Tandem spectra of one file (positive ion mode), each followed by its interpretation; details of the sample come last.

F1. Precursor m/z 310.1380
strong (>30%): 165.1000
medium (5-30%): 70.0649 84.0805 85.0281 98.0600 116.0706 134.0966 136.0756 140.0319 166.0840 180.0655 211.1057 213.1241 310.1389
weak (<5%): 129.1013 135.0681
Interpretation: Assigned ions: 165.1000 C7H14N2NaO+, 70.0649 C4H8N+. Ion C12H21N3NaO5+, likely [M+Na]+ of C12H21N3O5; structure open. Likely class: Carboxylic acids and derivatives. tR 95 s.
Structure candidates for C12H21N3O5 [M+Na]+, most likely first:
CC(=O)NCCCCC(NC(=O)CNC(C)=O)C(=O)O (in silico) (19%)
none of these (81%)

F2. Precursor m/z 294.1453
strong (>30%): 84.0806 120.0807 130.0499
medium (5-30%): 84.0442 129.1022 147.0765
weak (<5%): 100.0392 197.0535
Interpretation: Marker ions: 120.0807 phenylalanine immonium. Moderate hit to Phe-Gln, NC(=O)CCC(NC(=O)C(N)Cc1ccccc1)C(=O)O; C14H19N3O4 as [M+H]+. The formula is firmer than the structure. Compound class: Carboxylic acids and derivatives. tR 90 s.

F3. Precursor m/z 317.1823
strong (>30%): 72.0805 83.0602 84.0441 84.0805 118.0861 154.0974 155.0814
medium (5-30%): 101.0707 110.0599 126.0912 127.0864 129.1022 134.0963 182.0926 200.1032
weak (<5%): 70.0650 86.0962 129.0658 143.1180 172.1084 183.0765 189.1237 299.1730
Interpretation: Assigned ions: 154.0974 C7H12N3O+, 118.0861 C5H12NO2+, 84.0805 C5H10N+, 72.0805 C4H10N+. Ion C13H25N4O5+, likely [M+H]+ of C13H24N4O5; structure open. tR 89 s.
Structure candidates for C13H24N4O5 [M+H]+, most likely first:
Gln-Ala-Val, CC(NC(=O)C(N)CCC(N)=O)C(=O)NC(C(=O)O)C(C)C (49%)
none of these (51%)

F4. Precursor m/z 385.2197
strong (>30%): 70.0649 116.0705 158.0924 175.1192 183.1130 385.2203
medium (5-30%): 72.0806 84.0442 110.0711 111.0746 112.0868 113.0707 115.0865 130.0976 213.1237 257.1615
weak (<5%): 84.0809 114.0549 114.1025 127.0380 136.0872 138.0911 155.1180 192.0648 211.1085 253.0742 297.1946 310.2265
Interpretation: Assigned ions: 183.1130 C9H15N2O2+, 158.0924 C6H12N3O2+, 70.0649 C4H8N+. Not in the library, but it fragments like Pyroglutamylisoleucylarginine (CCC(C)C(NC(=O)C1CCC(=O)N1)C(=O)NC(CCCN=C(N)N)C(=O)O) offset by -14.0157 = -CH2. Likely C16H28N6O5, observed as [M+H]+. Probably one CH2 fewer (demethylated form or lower homolog); the site is not known. The link is tentative. tR 92 s.

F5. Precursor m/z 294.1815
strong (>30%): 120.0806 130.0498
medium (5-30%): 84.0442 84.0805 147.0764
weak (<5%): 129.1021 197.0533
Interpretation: Fragment formulas: 130.0498 C5H8NO3+, 120.0806 C8H10N+. Ion formula C15H24N3O3+; adduct and structure open. Likely class: Carboxylic acids and derivatives. tR 93 s.

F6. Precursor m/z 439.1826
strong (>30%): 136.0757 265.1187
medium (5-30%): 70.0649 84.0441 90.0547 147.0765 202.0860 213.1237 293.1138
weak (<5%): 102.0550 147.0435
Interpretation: Fragment formulas: 265.1187 C13H17N2O4+, 136.0757 C8H10NO+. Ion C19H27N4O8+, likely [M+H]+ of C19H26N4O8; structure open. Likely class: Polypeptides. tR 89 s.

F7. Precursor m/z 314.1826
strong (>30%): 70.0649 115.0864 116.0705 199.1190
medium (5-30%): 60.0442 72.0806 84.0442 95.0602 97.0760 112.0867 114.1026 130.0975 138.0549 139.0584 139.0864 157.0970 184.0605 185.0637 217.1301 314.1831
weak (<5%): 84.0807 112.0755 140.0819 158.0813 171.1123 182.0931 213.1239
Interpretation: Assigned ions: 199.1190 C8H15N4O2+, 116.0705 C5H10NO2+, 115.0864 C5H11N2O+, 70.0649 C4H8N+. Ion C13H24N5O4+, likely [M+H]+ of C13H23N5O4; structure open. Likely class: Polypeptides. tR 89 s.
Structure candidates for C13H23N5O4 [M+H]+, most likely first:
CC(=O)NC(CCCNC(=N)N)C(=O)N1CCCC1C(=O)O (in silico) (21%)
none of these (79%)

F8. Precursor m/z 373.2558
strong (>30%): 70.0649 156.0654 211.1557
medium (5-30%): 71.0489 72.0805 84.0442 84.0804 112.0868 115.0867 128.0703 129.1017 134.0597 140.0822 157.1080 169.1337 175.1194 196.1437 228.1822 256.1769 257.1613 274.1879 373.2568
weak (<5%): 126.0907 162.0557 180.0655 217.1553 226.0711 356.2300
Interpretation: Peaks explained: 274.1879 C11H24N5O3+, 211.1557 C10H19N4O+, 169.1337 C9H17N2O+, 156.0654 C7H10NO3+, 72.0805 C4H10N+, 70.0649 C4H8N+. Ion C16H33N6O4+, likely [M+H]+ of C16H32N6O4; structure open. tR 88 s.
Structure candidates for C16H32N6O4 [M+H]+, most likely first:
Arg-Val-Val, CC(C)C(NC(=O)C(NC(=O)C(N)CCCN=C(N)N)C(C)C)C(=O)O (50%)
none of these (50%)

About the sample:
Species: Amycolatopsis japonicum
Mass spectrometer: Orbitrap ID-X
Preparation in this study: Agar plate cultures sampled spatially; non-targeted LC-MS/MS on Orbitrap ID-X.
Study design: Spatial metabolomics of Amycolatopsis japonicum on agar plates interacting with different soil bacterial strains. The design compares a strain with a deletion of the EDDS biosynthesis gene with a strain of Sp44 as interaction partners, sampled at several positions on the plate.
Setting: agar plate
Title: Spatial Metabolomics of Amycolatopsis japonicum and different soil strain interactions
